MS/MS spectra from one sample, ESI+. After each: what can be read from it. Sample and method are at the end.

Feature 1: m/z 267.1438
87.044  9 = C4H7O2+ (loss of C7H16O5)
89.060  33 = C4H9O2+ (loss of C7H14O5)
103.039  48 = C4H7O3+ (loss of C7H16O4)
105.070  4
117.055  100 = C5H9O3+ (loss of C6H14O4)
119.086  5 = C9H11+ (loss of C2H12O7)
124.076  4
133.086  18 = C6H13O3+ (loss of C5H10O4)
133.101  4 = C10H13+ (loss of CH10O7)
138.091  4
146.060  13
147.080  5 = C10H11O+ (loss of CH12O6)
149.096  4
161.096  6
175.075  5
175.111  4
176.107  4
189.090  4
203.105  5
204.102  7
205.171  4
221.133  6
222.112  7
231.150  12
232.097  4
249.125  16
249.160  11
250.107  13
Interpretation: Ion C11H23O7+, likely [M+H]+ of C11H22O7; structure open. tR 3.2 min.

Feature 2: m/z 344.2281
87.044  3
89.060  100 = C4H9O2+ (*CCOCCO)
133.086  73 = C6H13O3+ (*CCOCCOCCO)
177.112  16 = C8H17O4+ (*CCOCCOCCOCCO)
221.139  3
239.149  4
283.175  3
327.202  34 = C14H31O8+ (loss of NH3)
Interpretation: heptaethylene glycol, OCCOCCOCCOCCOCCOCCOCCO; C14H30O8, [M+NH4]+. No standard was run. tR 3.2 min.
Structure candidates for C14H30O8 [M+NH4]+, most likely first: heptaethylene glycol, OCCOCCOCCOCCOCCOCCOCCO, p=0.96 | not listed, p=0.04

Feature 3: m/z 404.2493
87.044  100 = C4H7O2+
89.060  15 = C4H9O2+
95.049  4
113.060  11 = C6H9O2+
117.091  2
131.070  13 = C6H11O3+
133.086  11 = C6H13O3+
157.086  4
175.097  9 = C8H15O4+
219.123  2
351.107  2
351.201  4
369.118  2
Interpretation: Composition C16H38NO10+; not identified further. This ion alone may not settle the call. tR 3.3 min.

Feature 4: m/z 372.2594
87.044  17 = C4H7O2+
89.060  37 = C4H9O2+
99.044  7 = C5H7O2+
103.039  100 = C4H7O3+
103.075  10 = C5H11O2+
121.086  3
131.070  6 = C6H11O3+
133.086  32 = C6H13O3+
147.065  15 = C6H11O4+
177.112  7 = C8H17O4+ (loss of C8H21NO4)
191.091  7 = C8H15O5+ (loss of C8H23NO3)
207.122  5
235.117  6
245.117  4
273.112  7
279.144  14
291.086  5
291.123  7
301.107  5
309.100  5
309.160  5
319.081  5
319.118  10
327.202  18 = C14H31O8+ (loss of C2H7N)
337.092  8
337.129  12
355.102  5
355.142  6
Interpretation: Ion C16H38NO8+, likely [M+NH4]+ of C16H34O8; structure open. tR 3.3 min.

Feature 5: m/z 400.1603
87.044  20 = C4H7O2+
99.044  18 = C5H7O2+
227.107  19 = C15H15O2+ (loss of C3H11NO7)
229.122  20 = C15H17O2+ (loss of C3H9NO7)
231.102  19 = C14H15O3+ (loss of C4H11NO6)
245.117  17 = C15H17O3+ (loss of C3H9NO6)
255.102  20 = C16H15O3+ (loss of C2H11NO6)
257.117  20 = C16H17O3+ (loss of C2H9NO6)
259.097  20 = C15H15O4+ (loss of C3H11NO5)
273.113  35 = C16H17O4+ (loss of C2H9NO5)
283.097  20 = C17H15O4+ (loss of CH11NO5)
283.133  16
291.123  17 = C16H19O5+ (loss of C2H7NO4)
301.107  48 = C17H17O5+ (loss of CH9NO4)
301.144  20
319.081  20 = C16H15O7+ (loss of C2H11NO2)
319.118  60 = C17H19O6+ (loss of CH7NO3)
319.155  16
329.102  34 = C18H17O6+ (loss of H9NO3)
329.139  21
337.129  35
347.113  79 = C18H19O7+ (loss of 2 H2O + NH3)
347.150  32
365.086  27
365.124  100 = C18H21O8+ (loss of H2O + NH3)
365.161  21
383.135  56
400.162  20 = precursor
Interpretation: Ion C18H26NO9+, likely [M+NH4]+ of C18H22O9; structure open. tR 3.3 min.

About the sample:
Source given for the study: environmental samples
Instrument: Q Exactive
Study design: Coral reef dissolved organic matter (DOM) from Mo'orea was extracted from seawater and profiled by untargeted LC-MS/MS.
Method: Q Exactive LC-MS/MS, PPL extract
Material: seawater DOM (PPL extract)
Setting: coral reef, Mo'orea
Data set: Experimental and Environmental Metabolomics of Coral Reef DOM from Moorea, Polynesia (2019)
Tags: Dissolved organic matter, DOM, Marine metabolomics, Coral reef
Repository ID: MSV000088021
